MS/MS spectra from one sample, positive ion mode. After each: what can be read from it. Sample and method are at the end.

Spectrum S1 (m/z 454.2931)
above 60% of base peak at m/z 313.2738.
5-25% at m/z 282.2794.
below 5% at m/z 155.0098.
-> Level 3: LPE 16:0 | C21H44NO7P | [M+H]+. Elutes at 15.7 min.
Peak formulas, by exact mass: 313.2738 = C19H37O3+ | 155.0098 = C3H8O5P+

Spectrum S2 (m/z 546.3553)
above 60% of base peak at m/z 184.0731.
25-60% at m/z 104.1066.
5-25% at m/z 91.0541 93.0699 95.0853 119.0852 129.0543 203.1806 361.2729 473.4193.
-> Fragments are those of a lysophosphatidylcholine. Mass fits LPC 20:3, C28H52NO7P, as [M+H]+. Elutes at 15.8 min.
Peak formulas, by exact mass: 361.2729 = C23H37O3+ | 184.0731 = C5H15NO4P+ | 129.0543 = C6H9O3+ | 119.0852 = C9H11+ | 104.1066 = C5H14NO+ | 95.0853 = C7H11+ | 93.0699 = C7H9+ | 91.0541 = C7H7+

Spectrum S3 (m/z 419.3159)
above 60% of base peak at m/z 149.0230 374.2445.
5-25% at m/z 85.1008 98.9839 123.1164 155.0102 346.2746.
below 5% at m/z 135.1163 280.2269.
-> Likely formula C26H42O4 ([M+H]+, ion C26H43O4+). Class: Benzene and substituted derivatives. Elutes at 14.6 min.
Peak formulas, by exact mass: 149.0230 = C8H5O3+ | 123.1164 = C9H15+ | 85.1008 = C6H13+
Possible structures for C26H42O4 [M+H]+ (probability): 0.30 Diisononyl phthalate, CC(C)CCCCCCOC(=O)c1ccccc1C(=O)OCCCCCCC(C)C | 0.06 2-(16-methylheptadecoxycarbonyl)benzoic acid, CC(C)CCCCCCCCCCCCCCCOC(=O)c1ccccc1C(=O)O | 0.06 2-octadecoxycarbonylbenzoic acid, CCCCCCCCCCCCCCCCCCOC(=O)c1ccccc1C(=O)O | 0.06 Octyl decyl phthalate, CCCCCCCCCCOC(=O)c1ccccc1C(=O)OCCCCCCCC | 0.04 Dinonyl phthalate, CCCCCCCCCOC(=O)c1ccccc1C(=O)OCCCCCCCCC | 0.48 something else

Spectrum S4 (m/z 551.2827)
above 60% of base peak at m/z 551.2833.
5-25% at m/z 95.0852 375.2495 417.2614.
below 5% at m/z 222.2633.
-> Ion formula C27H44NaO10+; adduct and structure open. Elutes at 15.2 min.
Peak formulas, by exact mass: 551.2833 = C27H44NaO10+ (precursor) | 417.2614 = C25H37O5+ | 375.2495 = C21H36NaO4+ | 95.0852 = C7H11+

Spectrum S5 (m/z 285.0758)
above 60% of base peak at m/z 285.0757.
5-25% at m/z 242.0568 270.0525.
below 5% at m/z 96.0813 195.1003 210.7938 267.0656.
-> Ion formula C16H13O5+; adduct and structure open. May be an in-source fragment. Elutes at 14.0 min.
Peak formulas, by exact mass: 285.0757 = C16H13O5+ (precursor) | 270.0525 = C15H10O5+• | 242.0568 = C14H10O4+•

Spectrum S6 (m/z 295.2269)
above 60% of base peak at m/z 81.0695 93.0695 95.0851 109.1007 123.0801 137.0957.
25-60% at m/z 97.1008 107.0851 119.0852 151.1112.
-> Likely formula C18H30O3 ([M+H]+, ion C18H31O3+). Elutes at 15.0 min.
Peak formulas, by exact mass: 151.1112 = C10H15O+ | 137.0957 = C9H13O+ | 123.0801 = C8H11O+ | 119.0852 = C9H11+ | 109.1007 = C8H13+ | 107.0851 = C8H11+ | 97.1008 = C7H13+ | 95.0851 = C7H11+ | 93.0695 = C7H9+ | 81.0695 = C6H9+

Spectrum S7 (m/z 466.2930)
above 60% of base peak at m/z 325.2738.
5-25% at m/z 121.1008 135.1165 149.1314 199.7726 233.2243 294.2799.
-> Fragments are those of a lysophosphatidylethanolamine. Mass fits LPE 17:1, C22H44NO7P, as [M+H]+. Elutes at 15.0 min.
Peak formulas, by exact mass: 149.1314 = C11H17+ | 135.1165 = C10H15+ | 121.1008 = C9H13+

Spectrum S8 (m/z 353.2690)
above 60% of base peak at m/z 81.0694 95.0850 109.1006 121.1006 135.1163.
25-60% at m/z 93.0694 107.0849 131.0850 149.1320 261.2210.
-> [M+H]+ of MG 18:3, C21H36O4. Elutes at 13.8 min.
Peak formulas, by exact mass: 261.2210 = C18H29O+ | 149.1320 = C11H17+ | 135.1163 = C10H15+ | 131.0850 = C10H11+ | 121.1006 = C9H13+ | 109.1006 = C8H13+ | 107.0849 = C8H11+ | 95.0850 = C7H11+ | 93.0694 = C7H9+ | 81.0694 = C6H9+

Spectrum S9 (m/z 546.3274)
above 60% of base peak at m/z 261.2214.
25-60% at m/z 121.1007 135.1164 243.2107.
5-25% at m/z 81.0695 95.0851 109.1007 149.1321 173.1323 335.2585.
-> Likely formula C27H44O10 ([M+NH4]+, ion C27H48NO10+). Class: Fatty Acyls. Elutes at 15.0 min.
Peak formulas, by exact mass: 261.2214 = C18H29O+ | 243.2107 = C18H27+ | 173.1323 = C13H17+ | 149.1321 = C11H17+ | 135.1164 = C10H15+ | 121.1007 = C9H13+ | 109.1007 = C8H13+ | 95.0851 = C7H11+ | 81.0695 = C6H9+

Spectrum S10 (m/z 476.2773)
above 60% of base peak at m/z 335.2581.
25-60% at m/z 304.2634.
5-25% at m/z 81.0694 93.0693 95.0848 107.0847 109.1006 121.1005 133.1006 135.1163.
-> Fragments are those of a lysophosphatidylethanolamine. Mass fits LPE 18:3, C23H42NO7P, as [M+H]+. The chain is known only by its carbons and double bonds. Elutes at 14.2 min.
Peak formulas, by exact mass: 335.2581 = C21H35O3+ | 304.2634 = C20H34NO+ | 135.1163 = C10H15+ | 133.1006 = C10H13+ | 121.1005 = C9H13+ | 109.1006 = C8H13+ | 107.0847 = C8H11+ | 95.0848 = C7H11+ | 93.0693 = C7H9+ | 81.0694 = C6H9+

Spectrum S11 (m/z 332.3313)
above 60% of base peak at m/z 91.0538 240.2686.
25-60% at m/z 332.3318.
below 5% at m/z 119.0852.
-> Benzyl-dimethyl-tetradecylammonium, CCCCCCCCCCCCCC[N+](C)(C)Cc1ccccc1 or a close isomer (C23H42N, [M]+). Class: Benzene and substituted derivatives. Elutes at 14.6 min.
Peak formulas, by exact mass: 332.3318 = C23H42N+ (precursor) | 240.2686 = C16H34N+ | 91.0538 = C7H7+
Possible structures for C23H42N [M]+ (probability): 0.98 Benzyl-dimethyl-tetradecylammonium, CCCCCCCCCCCCCC[N+](C)(C)Cc1ccccc1 | 0.02 something else

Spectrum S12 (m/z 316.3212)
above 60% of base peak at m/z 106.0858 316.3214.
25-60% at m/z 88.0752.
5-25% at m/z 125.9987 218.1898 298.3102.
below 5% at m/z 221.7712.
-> Ion formula C19H42NO2+; adduct and structure open. Elutes at 13.7 min.
Peak formulas, by exact mass: 316.3214 = C19H42NO2+ (precursor) | 298.3102 = C19H40NO+

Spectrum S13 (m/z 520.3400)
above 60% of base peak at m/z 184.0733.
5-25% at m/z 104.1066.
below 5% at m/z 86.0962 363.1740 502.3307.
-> LPC 18:2, C26H50NO7P, [M+H]+; lysophosphatidylcholine by its class-specific fragments. Elutes at 15.5 min.
Peak formulas, by exact mass: 184.0733 = C5H15NO4P+ | 104.1066 = C5H14NO+ | 86.0962 = C5H12N+

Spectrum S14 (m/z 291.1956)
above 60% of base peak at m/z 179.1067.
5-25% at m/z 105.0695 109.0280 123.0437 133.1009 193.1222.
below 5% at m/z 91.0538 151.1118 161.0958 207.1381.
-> Ion formula C18H27O3+; adduct and structure open. Elutes at 13.8 min.
Peak formulas, by exact mass: 193.1222 = C12H17O2+ | 179.1067 = C11H15O2+ | 133.1009 = C10H13+ | 123.0437 = C7H7O2+ | 109.0280 = C6H5O2+ | 105.0695 = C8H9+

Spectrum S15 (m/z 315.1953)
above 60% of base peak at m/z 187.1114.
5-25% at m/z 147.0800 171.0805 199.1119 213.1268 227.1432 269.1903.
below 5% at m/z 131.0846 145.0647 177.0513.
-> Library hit: 1,4a-dimethyl-9-oxo-7-propan-2-yl-3,4,10,10a-tetrahydro-2H-phenanthrene-1-carboxylic acid; C20H26O3; [M+H]+; CC(C)c1ccc2c(c1)C(=O)CC1C(C)(C(=O)O)CCCC21C. (Prenol lipids). Elutes at 15.4 min.
Peak formulas, by exact mass: 227.1432 = C16H19O+ | 213.1268 = C15H17O+ | 199.1119 = C14H15O+ | 187.1114 = C13H15O+ | 171.0805 = C12H11O+ | 147.0800 = C10H11O+ | 145.0647 = C10H9O+ | 131.0846 = C10H11+

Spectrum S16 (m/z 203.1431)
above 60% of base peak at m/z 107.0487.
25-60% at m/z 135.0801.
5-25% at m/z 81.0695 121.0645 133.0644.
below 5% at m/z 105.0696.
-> Ion formula C14H19O+; adduct and structure open. Elutes at 14.8 min.
Peak formulas, by exact mass: 135.0801 = C9H11O+ | 133.0644 = C9H9O+ | 121.0645 = C8H9O+ | 107.0487 = C7H7O+ | 105.0696 = C8H9+ | 81.0695 = C6H9+

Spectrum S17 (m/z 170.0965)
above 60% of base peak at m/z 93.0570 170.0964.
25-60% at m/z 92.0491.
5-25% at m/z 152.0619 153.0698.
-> Putatively Diphenylamine (C12H11N, [M+H]+): c1cccc(Nc2ccccc2)c1. Elutes at 15.0 min.
Peak formulas, by exact mass: 170.0964 = C12H12N+ (precursor) | 153.0698 = C12H9+ | 93.0570 = C6H7N+• | 92.0491 = C6H6N+ (*Nc1ccccc1)

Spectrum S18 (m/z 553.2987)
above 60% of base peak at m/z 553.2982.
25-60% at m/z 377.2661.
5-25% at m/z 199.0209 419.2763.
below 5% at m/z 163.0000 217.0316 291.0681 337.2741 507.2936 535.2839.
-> Likely formula C27H46O10 ([M+Na]+, ion C27H46NaO10+). Elutes at 15.6 min.
Peak formulas, by exact mass: 553.2982 = C27H46NaO10+ (precursor) | 419.2763 = C23H40NaO5+ | 377.2661 = C21H38NaO4+ | 291.0681 = C9H16NaO9+ | 217.0316 = C6H10NaO7+ | 199.0209 = C6H8NaO6+ | 163.0000 = C6H4NaO4+
Possible structures for C27H46O10 [M+Na]+ (probability): 0.20 CCCCCC=CCC=CCCCCCCCC(=O)OCC(O)COC1OC(C(=O)O)C(O)C(O)C1O | 0.80 something else

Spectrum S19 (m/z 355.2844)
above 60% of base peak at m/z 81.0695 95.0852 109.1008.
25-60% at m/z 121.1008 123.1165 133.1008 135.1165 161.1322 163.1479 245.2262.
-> Ion formula C21H39O4+; adduct and structure open. Elutes at 14.5 min.
Peak formulas, by exact mass: 245.2262 = C18H29+ | 163.1479 = C12H19+ | 161.1322 = C12H17+ | 135.1165 = C10H15+ | 133.1008 = C10H13+ | 123.1165 = C9H15+ | 121.1008 = C9H13+ | 109.1008 = C8H13+ | 95.0852 = C7H11+ | 81.0695 = C6H9+

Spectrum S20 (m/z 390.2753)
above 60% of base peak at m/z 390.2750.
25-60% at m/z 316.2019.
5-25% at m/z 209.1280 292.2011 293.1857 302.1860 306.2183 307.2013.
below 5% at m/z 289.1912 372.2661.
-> Likely formula C22H35N3O3 ([M+H]+, ion C22H36N3O3+). Elutes at 14.7 min.
Peak formulas, by exact mass: 390.2750 = C22H36N3O3+ (precursor) | 316.2019 = C18H26N3O2+ | 307.2013 = C17H27N2O3+ | 306.2183 = C19H30O3+• | 302.1860 = C17H24N3O2+ | 293.1857 = C16H25N2O3+ | 292.2011 = C16H26N3O2+ | 289.1912 = C17H25N2O2+ | 209.1280 = C11H17N2O2+
Possible structures for C22H35N3O3 [M+H]+ (probability): 0.15 CCC(C)(C)C(=O)Nc1cc(NC(=O)C(C)(C)C)cc(NC(=O)C(C)(C)C)c1 | 0.09 CC(C)(C)CC(=O)Nc1cc(NC(=O)C(C)(C)C)cc(NC(=O)C(C)(C)C)c1 | 0.76 something else

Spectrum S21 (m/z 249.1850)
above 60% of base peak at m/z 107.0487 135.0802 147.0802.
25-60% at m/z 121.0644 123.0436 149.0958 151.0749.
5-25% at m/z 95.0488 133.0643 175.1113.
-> Likely formula C16H24O2 ([M+H]+, ion C16H25O2+). Elutes at 14.5 min.
Peak formulas, by exact mass: 175.1113 = C12H15O+ | 151.0749 = C9H11O2+ | 149.0958 = C10H13O+ | 147.0802 = C10H11O+ | 135.0802 = C9H11O+ | 133.0643 = C9H9O+ | 123.0436 = C7H7O2+ | 121.0644 = C8H9O+ | 107.0487 = C7H7O+ | 95.0488 = C6H7O+

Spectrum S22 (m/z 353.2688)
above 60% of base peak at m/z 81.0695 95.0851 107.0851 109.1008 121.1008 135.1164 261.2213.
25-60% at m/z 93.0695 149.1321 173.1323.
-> Ion formula C21H37O4+; adduct and structure open. Class: Fatty Acyls. May be an in-source fragment. Elutes at 15.0 min.
Peak formulas, by exact mass: 261.2213 = C18H29O+ | 173.1323 = C13H17+ | 149.1321 = C11H17+ | 135.1164 = C10H15+ | 121.1008 = C9H13+ | 109.1008 = C8H13+ | 107.0851 = C8H11+ | 95.0851 = C7H11+ | 93.0695 = C7H9+ | 81.0695 = C6H9+

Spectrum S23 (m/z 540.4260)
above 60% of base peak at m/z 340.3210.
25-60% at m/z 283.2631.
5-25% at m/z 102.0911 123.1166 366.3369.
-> Ion formula C31H58NO6+; adduct and structure open. Class: Fatty Acyls. Elutes at 15.1 min.
Peak formulas, by exact mass: 340.3210 = C21H42NO2+ | 283.2631 = C18H35O2+ | 123.1166 = C9H15+ | 102.0911 = C5H12NO+

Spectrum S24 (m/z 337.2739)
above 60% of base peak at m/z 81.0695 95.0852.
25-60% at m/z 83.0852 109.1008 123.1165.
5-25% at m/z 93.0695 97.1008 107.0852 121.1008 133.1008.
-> Ion formula C21H37O3+; adduct and structure open. Elutes at 14.5 min.
Peak formulas, by exact mass: 133.1008 = C10H13+ | 123.1165 = C9H15+ | 121.1008 = C9H13+ | 109.1008 = C8H13+ | 107.0852 = C8H11+ | 97.1008 = C7H13+ | 95.0852 = C7H11+ | 93.0695 = C7H9+ | 83.0852 = C6H11+ | 81.0695 = C6H9+

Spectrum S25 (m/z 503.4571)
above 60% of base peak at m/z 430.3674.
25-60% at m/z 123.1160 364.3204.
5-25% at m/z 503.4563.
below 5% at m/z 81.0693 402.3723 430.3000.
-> Ion C32H59N2O2+; neutral C32H58N2O2, RDBE 5; structure open. Elutes at 15.7 min.
Peak formulas, by exact mass: 503.4563 = C32H59N2O2+ (precursor) | 430.3674 = C28H48NO2+ | 364.3204 = C23H42NO2+ | 123.1160 = C9H15+

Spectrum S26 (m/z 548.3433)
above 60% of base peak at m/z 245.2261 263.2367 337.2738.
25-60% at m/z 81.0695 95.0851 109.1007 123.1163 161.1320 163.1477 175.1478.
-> Likely formula C27H46O10 ([M+NH4]+, ion C27H50NO10+). Class: Fatty Acyls. Elutes at 15.6 min.
Peak formulas, by exact mass: 263.2367 = C18H31O+ | 245.2261 = C18H29+ | 175.1478 = C13H19+ | 163.1477 = C12H19+ | 161.1320 = C12H17+ | 123.1163 = C9H15+ | 109.1007 = C8H13+ | 95.0851 = C7H11+ | 81.0695 = C6H9+

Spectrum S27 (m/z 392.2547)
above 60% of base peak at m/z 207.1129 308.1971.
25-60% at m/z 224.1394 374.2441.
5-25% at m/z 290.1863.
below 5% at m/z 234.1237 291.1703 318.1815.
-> Likely formula C21H33N3O4 ([M+H]+, ion C21H34N3O4+). Class: Benzene and substituted derivatives. Elutes at 15.3 min.
Peak formulas, by exact mass: 308.1971 = C18H28O4+• | 290.1863 = C16H24N3O2+ | 224.1394 = C11H18N3O2+ | 207.1129 = C11H15N2O2+
Possible structures for C21H33N3O4 [M+H]+ (probability): 0.04 CC(C)(C)C(=O)Nc1cc(NC(=O)C(C)(C)C)c(O)c(NC(=O)C(C)(C)C)c1 (in silico) | 0.04 CC(C)CC(=O)Nc1cc(NC(=O)CC(C)C)c(O)c(NC(=O)CC(C)C)c1 (in silico) | 0.03 CCCCC(=O)Nc1cc(NC(=O)CCCC)c(O)c(NC(=O)CCCC)c1 (in silico) | 0.89 something else

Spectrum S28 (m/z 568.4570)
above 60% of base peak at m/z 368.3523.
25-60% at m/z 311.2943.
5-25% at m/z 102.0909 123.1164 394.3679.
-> Ion formula C33H62NO6+; adduct and structure open. Class: Fatty Acyls. Elutes at 15.9 min.
Peak formulas, by exact mass: 394.3679 = C25H48NO2+ | 368.3523 = C23H46NO2+ | 311.2943 = C20H39O2+ | 123.1164 = C9H15+ | 102.0909 = C5H12NO+

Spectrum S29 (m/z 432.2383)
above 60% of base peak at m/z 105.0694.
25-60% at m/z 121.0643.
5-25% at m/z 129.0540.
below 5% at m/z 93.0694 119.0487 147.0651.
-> Ion formula C24H34NO6+; adduct and structure open. Elutes at 13.6 min.
Peak formulas, by exact mass: 129.0540 = C6H9O3+ | 121.0643 = C8H9O+ | 119.0487 = C8H7O+ | 105.0694 = C8H9+ | 93.0694 = C7H9+

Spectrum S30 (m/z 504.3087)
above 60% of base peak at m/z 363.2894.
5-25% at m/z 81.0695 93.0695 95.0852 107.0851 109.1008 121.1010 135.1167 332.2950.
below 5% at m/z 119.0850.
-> Level 3: LPE 20:3 | C25H46NO7P | [M+H]+. Double-bond position and branching are not determined. Elutes at 15.2 min.
Peak formulas, by exact mass: 135.1167 = C10H15+ | 121.1010 = C9H13+ | 119.0850 = C9H11+ | 109.1008 = C8H13+ | 107.0851 = C8H11+ | 95.0852 = C7H11+ | 93.0695 = C7H9+ | 81.0695 = C6H9+

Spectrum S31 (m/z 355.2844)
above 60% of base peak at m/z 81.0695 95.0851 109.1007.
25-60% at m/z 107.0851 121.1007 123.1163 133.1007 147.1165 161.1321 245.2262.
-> Ion formula C21H39O4+; adduct and structure open. Elutes at 15.6 min.
Peak formulas, by exact mass: 245.2262 = C18H29+ | 161.1321 = C12H17+ | 147.1165 = C11H15+ | 133.1007 = C10H13+ | 123.1163 = C9H15+ | 121.1007 = C9H13+ | 109.1007 = C8H13+ | 107.0851 = C8H11+ | 95.0851 = C7H11+ | 81.0695 = C6H9+

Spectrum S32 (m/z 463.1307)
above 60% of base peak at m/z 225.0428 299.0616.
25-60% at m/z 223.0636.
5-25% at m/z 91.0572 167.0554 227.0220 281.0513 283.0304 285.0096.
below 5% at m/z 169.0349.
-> Ion formula C23H22F3N2O3S+; adduct and structure open. Elutes at 15.1 min.
Peak formulas, by exact mass: 299.0616 = C16H9F2N2O2+ | 281.0513 = C16H7F2N2O+ | 91.0572 = C4H11S+

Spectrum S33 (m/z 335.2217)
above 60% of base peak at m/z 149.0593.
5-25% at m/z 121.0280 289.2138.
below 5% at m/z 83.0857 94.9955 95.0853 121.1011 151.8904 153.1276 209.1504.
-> Ion formula C20H31O4+; adduct and structure open. Elutes at 15.8 min.
Peak formulas, by exact mass: 153.1276 = C10H17O+ | 149.0593 = C9H9O2+ | 121.1011 = C9H13+ | 121.0280 = C7H5O2+ | 83.0857 = C6H11+

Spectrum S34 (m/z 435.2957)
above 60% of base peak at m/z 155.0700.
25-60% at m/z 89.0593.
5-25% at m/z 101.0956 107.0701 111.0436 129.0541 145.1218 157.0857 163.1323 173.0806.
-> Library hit: Bis[2-(2-butoxyethoxy)ethyl] hexandioate; C22H42O8; [M+H]+; CCCCOCCOCCOC(=O)CCCCC(=O)OCCOCCOCCCC. Elutes at 15.8 min.
Peak formulas, by exact mass: 173.0806 = C8H13O4+ | 163.1323 = C8H19O3+ (*OCCOCCOCCCC) | 157.0857 = C8H13O3+ | 155.0700 = C8H11O3+ | 145.1218 = C8H17O2+ (*CCOCCOCCCC) | 129.0541 = C6H9O3+ | 111.0436 = C6H7O2+ | 107.0701 = C4H11O3+ | 101.0956 = C6H13O+ (*CCOCCCC) | 89.0593 = C4H9O2+

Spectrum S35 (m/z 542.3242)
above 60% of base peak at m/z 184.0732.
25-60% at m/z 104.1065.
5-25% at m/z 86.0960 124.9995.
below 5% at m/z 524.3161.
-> Level 3: LPC 20:5 | C28H48NO7P | [M+H]+. Elutes at 14.3 min.
Peak formulas, by exact mass: 184.0732 = C5H15NO4P+ | 124.9995 = C2H6O4P+ | 104.1065 = C5H14NO+ | 86.0960 = C5H12N+

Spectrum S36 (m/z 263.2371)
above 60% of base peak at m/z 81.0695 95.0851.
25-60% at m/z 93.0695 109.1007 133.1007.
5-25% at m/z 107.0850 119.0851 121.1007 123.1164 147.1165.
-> Ion formula C18H31O+; adduct and structure open. Class: Fatty Acyls. Elutes at 15.6 min.
Peak formulas, by exact mass: 147.1165 = C11H15+ | 133.1007 = C10H13+ | 123.1164 = C9H15+ | 121.1007 = C9H13+ | 119.0851 = C9H11+ | 109.1007 = C8H13+ | 107.0850 = C8H11+ | 95.0851 = C7H11+ | 93.0695 = C7H9+ | 81.0695 = C6H9+

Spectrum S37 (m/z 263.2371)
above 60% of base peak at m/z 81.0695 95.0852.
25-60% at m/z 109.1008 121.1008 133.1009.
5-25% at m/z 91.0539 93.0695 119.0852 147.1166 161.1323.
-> Ion formula C18H31O+; adduct and structure open. Class: Fatty Acyls. Elutes at 14.8 min.
Peak formulas, by exact mass: 161.1323 = C12H17+ | 147.1166 = C11H15+ | 133.1009 = C10H13+ | 121.1008 = C9H13+ | 119.0852 = C9H11+ | 109.1008 = C8H13+ | 95.0852 = C7H11+ | 93.0695 = C7H9+ | 91.0539 = C7H7+ | 81.0695 = C6H9+

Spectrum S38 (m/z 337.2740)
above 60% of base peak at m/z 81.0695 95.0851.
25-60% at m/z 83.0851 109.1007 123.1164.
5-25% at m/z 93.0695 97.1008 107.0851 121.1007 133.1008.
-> Ion formula C21H37O3+; adduct and structure open. Elutes at 15.6 min.
Peak formulas, by exact mass: 133.1008 = C10H13+ | 123.1164 = C9H15+ | 121.1007 = C9H13+ | 109.1007 = C8H13+ | 107.0851 = C8H11+ | 97.1008 = C7H13+ | 95.0851 = C7H11+ | 93.0695 = C7H9+ | 83.0851 = C6H11+ | 81.0695 = C6H9+

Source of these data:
Organism or sample type: Sorghum bicolor
Acquired on: Orbitrap Fusion
Preparation in this study: Roots ground under dry ice, methanol-chloroform-water extraction, polar phase concentrated 5x; Acquity HSS T3 UPLC, water/acetonitrile with formic acid, Orbitrap Fusion, positive ESI, data-dependent HCD MS2.
Study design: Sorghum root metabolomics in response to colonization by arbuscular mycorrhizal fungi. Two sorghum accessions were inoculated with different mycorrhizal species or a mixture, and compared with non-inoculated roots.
Run details: method: HSS T3 reversed-phase LC, positive ESI, Orbitrap Fusion; strain: accession PI29; material: root
Study: Sorghum Root Metabolomics
